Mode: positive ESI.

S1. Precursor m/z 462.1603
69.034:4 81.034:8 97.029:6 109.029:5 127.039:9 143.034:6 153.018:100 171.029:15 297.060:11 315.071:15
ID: Ion C19H28NO12+, likely [M+NH4]+ of C19H24O12; structure open. (p = 0.98). Collision energy 27.5.
Possible structures for C19H24O12 [M+NH4]+ (probability): CC1CC(OC2OC(COC(=O)c3cc(O)c(O)c(O)c3)C(O)C(O)C2O)CC(=O)O1 (in silico): 0.12; none of these: 0.88
Peak assignments: m/z 69.034 C4H5O+; m/z 81.034 C5H5O+; m/z 97.029 C5H5O2+; m/z 109.029 C6H5O2+; m/z 127.039 C6H7O3+; m/z 143.034 C6H7O4+; m/z 153.018 C7H5O4+; m/z 171.029 C7H7O5+; m/z 297.060 C13H13O8+; m/z 315.071 C13H15O9+

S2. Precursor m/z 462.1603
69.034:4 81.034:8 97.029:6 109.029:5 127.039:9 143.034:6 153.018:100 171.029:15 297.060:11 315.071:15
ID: Ion C19H28NO12+, likely [M+NH4]+ of C19H24O12; structure open. (p = 0.98). Collision energy 27.5.
Possible structures for C19H24O12 [M+NH4]+ (probability): CC1CC(OC2OC(COC(=O)c3cc(O)c(O)c(O)c3)C(O)C(O)C2O)CC(=O)O1 (in silico): 0.12; none of these: 0.88
Peak assignments: m/z 69.034 C4H5O+; m/z 81.034 C5H5O+; m/z 97.029 C5H5O2+; m/z 109.029 C6H5O2+; m/z 127.039 C6H7O3+; m/z 143.034 C6H7O4+; m/z 153.018 C7H5O4+; m/z 171.029 C7H7O5+; m/z 297.060 C13H13O8+; m/z 315.071 C13H15O9+

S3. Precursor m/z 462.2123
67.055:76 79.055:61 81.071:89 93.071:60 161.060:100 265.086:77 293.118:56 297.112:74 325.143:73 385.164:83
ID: Ion C24H32NO8+, likely [M+NH4]+ of C24H28O8; structure open. (p = 0.99). Collision energy 27.5.
Possible structures for C24H28O8 [M+NH4]+ (probability): COc1cc(C2Oc3c(OC)cc(CCCOC(C)=O)cc3C2COC(C)=O)ccc1O: 0.42; COc1cc(O)cc(C2Oc3c(OC)cc(CCCOC(C)=O)cc3C2COC(C)=O)c1: 0.06; none of these: 0.52
Peak assignments: m/z 67.055 C5H7+; m/z 79.055 C6H7+; m/z 81.071 C6H9+; m/z 93.071 C7H9+; m/z 161.060 C10H9O2+; m/z 297.112 C18H17O4+; m/z 325.143 C20H21O4+; m/z 385.164 C22H25O6+

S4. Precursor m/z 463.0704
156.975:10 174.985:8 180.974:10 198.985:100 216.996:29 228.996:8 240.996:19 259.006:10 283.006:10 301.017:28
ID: Unassigned. Collision energy 27.5.

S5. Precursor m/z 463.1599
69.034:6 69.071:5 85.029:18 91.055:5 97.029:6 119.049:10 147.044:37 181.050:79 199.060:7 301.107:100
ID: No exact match. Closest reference: naringenin-7-O-glucoside, O=C1CC(c2ccc(O)cc2)Oc2cc(OC3OC(CO)C(O)C(O)C3O)cc(O)c21 ([M+H]+ 435.1286), shifted by +28.0313 (+C2H4). So [M+H]+ of C23H26O10. Treat the relationship as a lead only. Collision energy 27.5.
Peak assignments: m/z 69.034 C4H5O+; m/z 85.029 C4H5O2+; m/z 91.055 C7H7+; m/z 97.029 C5H5O2+; m/z 119.049 C8H7O+; m/z 147.044 C9H7O2+; m/z 181.050 C9H9O4+; m/z 199.060 C9H11O5+; m/z 301.107 C17H17O5+

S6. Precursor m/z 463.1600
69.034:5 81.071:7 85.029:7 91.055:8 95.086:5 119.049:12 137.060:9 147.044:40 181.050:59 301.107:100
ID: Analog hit: naringenin-7-O-glucoside | O=C1CC(c2ccc(O)cc2)Oc2cc(OC3OC(CO)C(O)C(O)C3O)cc(O)c21 | [M+H]+ | delta +28.0313 | +C2H4. Ion C23H27O10+, neutral C23H26O10. The link is tentative. Collision energy 27.5.
Peak assignments: m/z 69.034 C4H5O+; m/z 85.029 C4H5O2+; m/z 91.055 C7H7+; m/z 119.049 C8H7O+; m/z 147.044 C9H7O2+; m/z 181.050 C9H9O4+; m/z 301.107 C17H17O5+

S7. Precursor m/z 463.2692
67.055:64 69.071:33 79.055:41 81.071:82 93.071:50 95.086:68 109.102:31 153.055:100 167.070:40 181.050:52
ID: Ion formula C26H39O7+; adduct and structure open. (p = 0.93). Collision energy 27.5.
Peak assignments: m/z 67.055 C5H7+; m/z 69.071 C5H9+; m/z 79.055 C6H7+; m/z 81.071 C6H9+; m/z 93.071 C7H9+; m/z 95.086 C7H11+; m/z 109.102 C8H13+; m/z 153.055 C8H9O3+; m/z 167.070 C9H11O3+; m/z 181.050 C9H9O4+

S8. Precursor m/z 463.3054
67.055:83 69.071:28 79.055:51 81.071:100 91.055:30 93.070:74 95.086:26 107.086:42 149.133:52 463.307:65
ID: Ion formula C27H43O6+; adduct and structure open. (p = 0.95). Collision energy 27.5.
Peak assignments: m/z 67.055 C5H7+; m/z 69.071 C5H9+; m/z 79.055 C6H7+; m/z 81.071 C6H9+; m/z 91.055 C7H7+; m/z 93.070 C7H9+; m/z 95.086 C7H11+; m/z 107.086 C8H11+; m/z 149.133 C11H17+; m/z 463.307 precursor

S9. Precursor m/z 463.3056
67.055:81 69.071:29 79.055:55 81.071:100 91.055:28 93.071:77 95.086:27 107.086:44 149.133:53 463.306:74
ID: Ion formula C27H43O6+; adduct and structure open. (p = 0.95). Collision energy 27.5.
Peak assignments: m/z 67.055 C5H7+; m/z 69.071 C5H9+; m/z 79.055 C6H7+; m/z 81.071 C6H9+; m/z 91.055 C7H7+; m/z 93.071 C7H9+; m/z 95.086 C7H11+; m/z 107.086 C8H11+; m/z 149.133 C11H17+; m/z 463.306 precursor

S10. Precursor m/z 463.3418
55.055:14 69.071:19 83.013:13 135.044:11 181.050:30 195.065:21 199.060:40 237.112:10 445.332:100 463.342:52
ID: Ion formula C28H47O5+; adduct and structure open. (p = 0.99). Collision energy 27.5.
Peak assignments: m/z 55.055 C4H7+; m/z 69.071 C5H9+; m/z 83.013 C4H3O2+; m/z 135.044 C8H7O2+; m/z 181.050 C9H9O4+; m/z 195.065 C10H11O4+; m/z 199.060 C9H11O5+; m/z 237.112 C13H17O4+; m/z 445.332 C28H45O4+; m/z 463.342 precursor

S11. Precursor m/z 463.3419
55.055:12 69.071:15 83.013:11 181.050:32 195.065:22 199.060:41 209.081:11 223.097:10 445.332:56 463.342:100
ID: Ion formula C28H47O5+; adduct and structure open. (p = 0.99). Collision energy 27.5.
Peak assignments: m/z 55.055 C4H7+; m/z 69.071 C5H9+; m/z 83.013 C4H3O2+; m/z 181.050 C9H9O4+; m/z 195.065 C10H11O4+; m/z 199.060 C9H11O5+; m/z 209.081 C11H13O4+; m/z 223.097 C12H15O4+; m/z 445.332 C28H45O4+; m/z 463.342 precursor

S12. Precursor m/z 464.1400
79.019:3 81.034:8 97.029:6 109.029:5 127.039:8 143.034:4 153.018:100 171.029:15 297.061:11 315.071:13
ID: Ion formula C18H26NO13+; adduct and structure open. (p = 0.98). Collision energy 27.5.
Peak assignments: m/z 81.034 C5H5O+; m/z 97.029 C5H5O2+; m/z 109.029 C6H5O2+; m/z 127.039 C6H7O3+; m/z 143.034 C6H7O4+; m/z 153.018 C7H5O4+; m/z 171.029 C7H7O5+; m/z 297.061 C13H13O8+; m/z 315.071 C13H15O9+

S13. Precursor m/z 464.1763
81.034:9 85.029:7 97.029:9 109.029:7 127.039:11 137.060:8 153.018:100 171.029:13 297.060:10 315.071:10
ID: Ion C19H30NO12+, likely [M+NH4]+ of C19H26O12; structure open. (p = 0.92). Collision energy 27.5.
Peak assignments: m/z 81.034 C5H5O+; m/z 85.029 C4H5O2+; m/z 97.029 C5H5O2+; m/z 109.029 C6H5O2+; m/z 127.039 C6H7O3+; m/z 137.060 C8H9O2+; m/z 153.018 C7H5O4+; m/z 171.029 C7H7O5+; m/z 315.071 C13H15O9+

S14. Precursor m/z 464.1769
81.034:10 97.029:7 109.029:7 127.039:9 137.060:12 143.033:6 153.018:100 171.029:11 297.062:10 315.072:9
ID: Ion C19H30NO12+, likely [M+NH4]+ of C19H26O12; structure open. (p = 0.92). Collision energy 27.5.
Peak assignments: m/z 81.034 C5H5O+; m/z 97.029 C5H5O2+; m/z 109.029 C6H5O2+; m/z 127.039 C6H7O3+; m/z 137.060 C8H9O2+; m/z 143.033 C6H7O4+; m/z 153.018 C7H5O4+; m/z 171.029 C7H7O5+; m/z 315.072 C13H15O9+

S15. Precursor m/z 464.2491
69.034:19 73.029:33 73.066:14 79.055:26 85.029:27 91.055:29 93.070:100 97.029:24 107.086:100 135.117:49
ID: Level 3: C21H34O10 | [M+NH4]+ | CC1(C)C2CC=C(COC3OC(COC4OCC(O)(CO)C4O)C(O)C(O)C3O)C1C2 or isomer Ambiguous: [(1S,5R)-6,6-Dimethylbicyclo[3.1.1]hept-2-en-2-yl]methyl 6-O-alpha-L-arabinopyranosyl-beta-D-glucopyranoside (CC1(C)C2CC=C(COC3OC(COC4OCC(O)C(O)C4O)C(O)C(O)C3O)C1C2) fits too. Collision energy 27.5.
Peak assignments: m/z 69.034 C4H5O+; m/z 73.029 C3H5O2+; m/z 79.055 C6H7+; m/z 85.029 C4H5O2+; m/z 91.055 C7H7+; m/z 93.070 C7H9+; m/z 97.029 C5H5O2+; m/z 107.086 C8H11+; m/z 135.117 C10H15+

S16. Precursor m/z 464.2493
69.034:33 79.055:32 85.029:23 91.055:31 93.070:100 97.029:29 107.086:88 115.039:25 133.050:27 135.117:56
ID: C21H34O10, [M+NH4]+: C1(COC2OC(COC3OCC(O)(CO)C3O)C(O)C(O)C2O)=CCC2CC1C2(C)C or an isomer (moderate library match). Collision energy 27.5.
Peak assignments: m/z 69.034 C4H5O+; m/z 79.055 C6H7+; m/z 85.029 C4H5O2+; m/z 91.055 C7H7+; m/z 93.070 C7H9+; m/z 97.029 C5H5O2+; m/z 107.086 C8H11+; m/z 115.039 C5H7O3+; m/z 133.050 C5H9O4+; m/z 135.117 C10H15+

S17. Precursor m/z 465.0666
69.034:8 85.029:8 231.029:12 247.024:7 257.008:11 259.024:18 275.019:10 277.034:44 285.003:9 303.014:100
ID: Ion formula C20H17O13+; adduct and structure open. Class: Tannins. (p = 0.99). Collision energy 27.5.
Peak assignments: m/z 69.034 C4H5O+; m/z 85.029 C4H5O2+; m/z 231.029 C12H7O5+; m/z 247.024 C12H7O6+; m/z 259.024 C13H7O6+; m/z 275.019 C13H7O7+; m/z 277.034 C13H9O7+

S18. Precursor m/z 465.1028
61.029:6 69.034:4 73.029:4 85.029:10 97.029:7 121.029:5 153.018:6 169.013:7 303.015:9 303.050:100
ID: Tentative: Hyperoside (C21H20O12, [M+H]+), O=c1c(OC2OC(CO)C(O)C(O)C2O)c(-c2ccc(O)c(O)c2)oc2cc(O)cc(O)c12, or a close isomer. The isomer Isoquercitroside (O=c1c(OC2OC(C(O)CO)C(O)C2O)c(-c2ccc(O)c(O)c2)oc2cc(O)cc(O)c12) fits about as well. Collision energy 27.5.
Peak assignments: m/z 61.029 C2H5O2+; m/z 69.034 C4H5O+; m/z 73.029 C3H5O2+; m/z 85.029 C4H5O2+; m/z 97.029 C5H5O2+; m/z 121.029 C7H5O2+; m/z 153.018 C7H5O4+; m/z 303.050 C15H11O7+

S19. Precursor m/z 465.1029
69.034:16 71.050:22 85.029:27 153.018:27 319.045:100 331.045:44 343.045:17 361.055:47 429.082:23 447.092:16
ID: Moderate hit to Myricitrin, CC1OC(Oc2c(-c3cc(O)c(O)c(O)c3)oc3cc(O)cc(O)c3c2=O)C(O)C(O)C1O; C21H20O12 as [M+H]+. The formula is firmer than the structure. Collision energy 27.5.
Peak assignments: m/z 69.034 C4H5O+; m/z 71.050 C4H7O+; m/z 85.029 C4H5O2+; m/z 153.018 C7H5O4+; m/z 319.045 C15H11O8+; m/z 331.045 C16H11O8+; m/z 343.045 C17H11O8+; m/z 361.055 C17H13O9+

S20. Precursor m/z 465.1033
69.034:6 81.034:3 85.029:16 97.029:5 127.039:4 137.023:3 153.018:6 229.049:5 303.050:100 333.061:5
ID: C21H20O12, seen as [M+H]+. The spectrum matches Hyperoside, O=c1c(OC2OC(CO)C(O)C(O)C2O)c(-c2ccc(O)c(O)c2)oc2cc(O)cc(O)c12 (MSI level 2). The isomer Isoquercitroside (O=c1c(OC2OC(C(O)CO)C(O)C2O)c(-c2ccc(O)c(O)c2)oc2cc(O)cc(O)c12) fits about as well. Collision energy 27.5.
Peak assignments: m/z 69.034 C4H5O+; m/z 81.034 C5H5O+; m/z 85.029 C4H5O2+; m/z 97.029 C5H5O2+; m/z 127.039 C6H7O3+; m/z 137.023 C7H5O3+; m/z 153.018 C7H5O4+; m/z 229.049 C13H9O4+; m/z 303.050 C15H11O7+

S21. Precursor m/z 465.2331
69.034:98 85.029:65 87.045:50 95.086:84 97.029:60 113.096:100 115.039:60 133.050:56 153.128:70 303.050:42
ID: Ion formula C21H37O11+; adduct and structure open. (p = 1.00). Collision energy 27.5.
Peak assignments: m/z 69.034 C4H5O+; m/z 85.029 C4H5O2+; m/z 87.045 C4H7O2+; m/z 95.086 C7H11+; m/z 97.029 C5H5O2+; m/z 113.096 C7H13O+; m/z 115.039 C5H7O3+; m/z 133.050 C5H9O4+; m/z 153.128 C10H17O+

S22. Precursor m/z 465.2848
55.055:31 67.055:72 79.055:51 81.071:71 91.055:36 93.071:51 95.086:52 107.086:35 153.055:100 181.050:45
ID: Ion formula C26H41O7+; adduct and structure open. (p = 0.98). Collision energy 27.5.
Peak assignments: m/z 55.055 C4H7+; m/z 67.055 C5H7+; m/z 79.055 C6H7+; m/z 81.071 C6H9+; m/z 91.055 C7H7+; m/z 93.071 C7H9+; m/z 95.086 C7H11+; m/z 107.086 C8H11+; m/z 153.055 C8H9O3+; m/z 181.050 C9H9O4+

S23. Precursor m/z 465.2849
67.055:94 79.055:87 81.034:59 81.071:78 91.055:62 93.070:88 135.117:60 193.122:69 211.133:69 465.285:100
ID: Ion formula C26H41O7+; adduct and structure open. (p = 0.96). Collision energy 27.5.
Peak assignments: m/z 67.055 C5H7+; m/z 79.055 C6H7+; m/z 81.034 C5H5O+; m/z 81.071 C6H9+; m/z 91.055 C7H7+; m/z 93.070 C7H9+; m/z 135.117 C10H15+; m/z 193.122 C12H17O2+; m/z 211.133 C12H19O3+; m/z 465.285 precursor

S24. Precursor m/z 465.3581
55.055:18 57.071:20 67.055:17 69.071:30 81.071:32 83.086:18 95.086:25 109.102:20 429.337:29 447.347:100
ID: Ion formula C28H49O5+; adduct and structure open. (p = 0.93). Collision energy 27.5.
Peak assignments: m/z 55.055 C4H7+; m/z 57.071 C4H9+; m/z 67.055 C5H7+; m/z 69.071 C5H9+; m/z 81.071 C6H9+; m/z 83.086 C6H11+; m/z 95.086 C7H11+; m/z 109.102 C8H13+; m/z 429.337 C28H45O3+; m/z 447.347 C28H47O4+

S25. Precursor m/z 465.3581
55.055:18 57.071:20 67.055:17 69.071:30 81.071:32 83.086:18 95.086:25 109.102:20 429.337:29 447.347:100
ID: Ion formula C28H49O5+; adduct and structure open. (p = 0.93). Collision energy 27.5.
Peak assignments: m/z 55.055 C4H7+; m/z 57.071 C4H9+; m/z 67.055 C5H7+; m/z 69.071 C5H9+; m/z 81.071 C6H9+; m/z 83.086 C6H11+; m/z 95.086 C7H11+; m/z 109.102 C8H13+; m/z 429.337 C28H45O3+; m/z 447.347 C28H47O4+

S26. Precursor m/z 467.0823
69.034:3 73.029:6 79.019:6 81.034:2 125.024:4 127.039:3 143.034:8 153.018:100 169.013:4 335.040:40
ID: Ion formula C20H19O13+; adduct and structure open. (p = 1.00). Collision energy 27.5.
Peak assignments: m/z 73.029 C3H5O2+; m/z 79.019 C5H3O+; m/z 143.034 C6H7O4+; m/z 153.018 C7H5O4+; m/z 169.013 C7H5O5+; m/z 335.040 C15H11O9+

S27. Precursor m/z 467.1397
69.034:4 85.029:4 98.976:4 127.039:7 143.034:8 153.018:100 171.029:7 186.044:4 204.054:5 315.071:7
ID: Ion C18H27O14+, likely [M+H]+ of C18H26O14; structure open. (p = 0.96). Collision energy 27.5.
Possible structures for C18H26O14 [M+H]+ (probability): O=C(OCC1OC(OC(CO)C(O)(CO)CO)C(O)C(O)C1O)c1cc(O)c(O)c(O)c1: 0.13; O=C(OCC1OC(OCC(O)C(O)C(O)CO)C(O)C(O)C1O)c1cc(O)c(O)c(O)c1 (in silico): 0.09; O=C(OCC1OC(OC(CO)C(O)C(O)CO)C(O)C(O)C1O)c1cc(O)c(O)c(O)c1 (in silico): 0.03; none of these: 0.75
Peak assignments: m/z 69.034 C4H5O+; m/z 85.029 C4H5O2+; m/z 127.039 C6H7O3+; m/z 143.034 C6H7O4+; m/z 153.018 C7H5O4+; m/z 171.029 C7H7O5+; m/z 315.071 C13H15O9+

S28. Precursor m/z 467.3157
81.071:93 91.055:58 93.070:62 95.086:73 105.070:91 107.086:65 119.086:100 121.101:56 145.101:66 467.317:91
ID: Ion formula C30H43O4+; adduct and structure open. (p = 0.99). Collision energy 27.5.
Peak assignments: m/z 81.071 C6H9+; m/z 91.055 C7H7+; m/z 93.070 C7H9+; m/z 95.086 C7H11+; m/z 105.070 C8H9+; m/z 107.086 C8H11+; m/z 119.086 C9H11+; m/z 121.101 C9H13+; m/z 145.101 C11H13+; m/z 467.317 precursor

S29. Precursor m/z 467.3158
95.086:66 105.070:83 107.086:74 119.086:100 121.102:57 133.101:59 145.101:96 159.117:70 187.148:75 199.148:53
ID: Level 3: related to the [M+H-H2O]+ ion of enoxolone, CC1(C(=O)O)CCC2(C)CCC3(C)C(=CC(=O)C4C5(C)CCC(O)C(C)(C)C5CCC43C)C2C1, with +O -H2 (+13.9793 Da). Ion formula C30H43O4+. Probably CH2 oxidized to a carbonyl; the site is not known. The link is tentative. Collision energy 27.5.
Peak assignments: m/z 95.086 C7H11+; m/z 105.070 C8H9+; m/z 107.086 C8H11+; m/z 119.086 C9H11+; m/z 121.102 C9H13+; m/z 133.101 C10H13+; m/z 145.101 C11H13+; m/z 159.117 C12H15+; m/z 187.148 C14H19+; m/z 199.148 C15H19+

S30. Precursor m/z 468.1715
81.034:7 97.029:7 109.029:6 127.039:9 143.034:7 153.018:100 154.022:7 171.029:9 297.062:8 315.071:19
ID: Ion C18H30NO13+, likely [M+NH4]+ of C18H26O13; structure open. (p = 0.98). Collision energy 27.5.
Peak assignments: m/z 81.034 C5H5O+; m/z 97.029 C5H5O2+; m/z 109.029 C6H5O2+; m/z 127.039 C6H7O3+; m/z 143.034 C6H7O4+; m/z 153.018 C7H5O4+; m/z 171.029 C7H7O5+

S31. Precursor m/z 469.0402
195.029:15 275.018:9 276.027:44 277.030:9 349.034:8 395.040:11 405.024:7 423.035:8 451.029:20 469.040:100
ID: Ion C22H13O12+, likely [M+H]+ of C22H12O12; structure open. (p = 0.97). Collision energy 27.5.
Peak assignments: m/z 276.027 C13H8O7+•; m/z 395.040 C20H11O9+; m/z 423.035 C21H11O10+; m/z 469.040 precursor

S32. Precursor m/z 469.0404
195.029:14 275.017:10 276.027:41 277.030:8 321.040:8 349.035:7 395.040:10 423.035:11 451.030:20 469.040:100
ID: Ion C22H13O12+, likely [M+H]+ of C22H12O12; structure open. (p = 0.97). Collision energy 27.5.
Peak assignments: m/z 276.027 C13H8O7+•; m/z 395.040 C20H11O9+; m/z 423.035 C21H11O10+; m/z 469.040 precursor

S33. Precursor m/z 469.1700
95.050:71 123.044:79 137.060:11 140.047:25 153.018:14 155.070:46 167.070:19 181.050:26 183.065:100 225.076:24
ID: Ion C22H29O11+, likely [M+H]+ of C22H28O11; structure open. (p = 0.95). Collision energy 27.5.
Peak assignments: m/z 95.050 C6H7O+; m/z 123.044 C7H7O2+; m/z 137.060 C8H9O2+; m/z 140.047 C7H8O3+•; m/z 153.018 C7H5O4+; m/z 155.070 C8H11O3+; m/z 167.070 C9H11O3+; m/z 181.050 C9H9O4+; m/z 183.065 C9H11O4+; m/z 225.076 C11H13O5+

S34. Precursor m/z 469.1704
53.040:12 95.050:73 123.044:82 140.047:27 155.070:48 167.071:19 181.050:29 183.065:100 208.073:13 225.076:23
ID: Ion formula C22H29O11+; adduct and structure open. (p = 0.99). Collision energy 27.5.
Peak assignments: m/z 53.040 C4H5+; m/z 95.050 C6H7O+; m/z 123.044 C7H7O2+; m/z 140.047 C7H8O3+•; m/z 155.070 C8H11O3+; m/z 167.071 C9H11O3+; m/z 181.050 C9H9O4+; m/z 183.065 C9H11O4+; m/z 208.073 C11H12O4+•; m/z 225.076 C11H13O5+

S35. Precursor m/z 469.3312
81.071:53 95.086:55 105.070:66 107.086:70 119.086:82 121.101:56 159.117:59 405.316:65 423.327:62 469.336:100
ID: Level 3: C30H44O4 | [M+H]+ | CC1(C(=O)O)CCC2(C)CCC3(C)C(=C2C1)CC(=O)C1C2(C)CCC(=O)C(C)(C)C2CCC13C or isomer. Collision energy 27.5.
Peak assignments: m/z 81.071 C6H9+; m/z 95.086 C7H11+; m/z 105.070 C8H9+; m/z 107.086 C8H11+; m/z 119.086 C9H11+; m/z 121.101 C9H13+; m/z 159.117 C12H15+; m/z 423.327 C29H43O2+; m/z 469.336 precursor

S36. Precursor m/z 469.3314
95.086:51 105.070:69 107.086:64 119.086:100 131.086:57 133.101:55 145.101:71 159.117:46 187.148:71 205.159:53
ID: Ion C30H45O4+, likely [M+H]+ of C30H44O4; structure open. (p = 0.79). Collision energy 27.5.
Possible structures for C30H44O4 [M+H]+ (probability): CC1(C(=O)O)CCC2(C)CCC3(C)C(=C2C1)CC(=O)C1C2(C)CCC(=O)C(C)(C)C2CCC13C: 0.08; CC1(C)CCC23CCC4(C)C(CCC5C6(C)CC(=O)C(=O)C(C)(C)C6CCC54C)C2C1OC3=O: 0.03; none of these: 0.89
Peak assignments: m/z 95.086 C7H11+; m/z 105.070 C8H9+; m/z 107.086 C8H11+; m/z 119.086 C9H11+; m/z 131.086 C10H11+; m/z 133.101 C10H13+; m/z 145.101 C11H13+; m/z 159.117 C12H15+; m/z 187.148 C14H19+; m/z 205.159 C14H21O+

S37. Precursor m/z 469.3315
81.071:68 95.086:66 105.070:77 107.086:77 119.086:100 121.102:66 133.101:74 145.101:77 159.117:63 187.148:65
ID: Ion C30H45O4+, likely [M+H]+ of C30H44O4; structure open. (p = 0.79). Collision energy 27.5.
Possible structures for C30H44O4 [M+H]+ (probability): CC1(C(=O)O)CCC2(C)CCC3(C)C(=C2C1)CC(=O)C1C2(C)CCC(=O)C(C)(C)C2CCC13C: 0.08; CC1(C)CCC23CCC4(C)C(CCC5C6(C)CC(=O)C(=O)C(C)(C)C6CCC54C)C2C1OC3=O: 0.03; none of these: 0.89
Peak assignments: m/z 81.071 C6H9+; m/z 95.086 C7H11+; m/z 105.070 C8H9+; m/z 107.086 C8H11+; m/z 119.086 C9H11+; m/z 121.102 C9H13+; m/z 133.101 C10H13+; m/z 145.101 C11H13+; m/z 159.117 C12H15+; m/z 187.148 C14H19+

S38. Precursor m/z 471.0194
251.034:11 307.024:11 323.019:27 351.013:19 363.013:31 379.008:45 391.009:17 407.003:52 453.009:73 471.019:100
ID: Ion C21H11O13+, likely [M+H]+ of C21H10O13; structure open. (p = 0.93). Collision energy 27.5.
Possible structures for C21H10O13 [M+H]+ (probability): Flavogallonic acid, O=C(O)c1cc(O)c(O)c(O)c1-c1c(O)c(O)c2oc(=O)c3cc(O)c(O)c4oc(=O)c1c2c43: 0.37; O=C(O)c1c2c(cc3oc(=O)c4c(O)c(O)c(O)c(O)c4c13)oc(=O)c1cc(O)c(O)c(O)c12 (in silico): 0.03; none of these: 0.60

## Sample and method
Source given for the study: Syzygium hancei
Mass spectrometer: Q Exactive
Dataset: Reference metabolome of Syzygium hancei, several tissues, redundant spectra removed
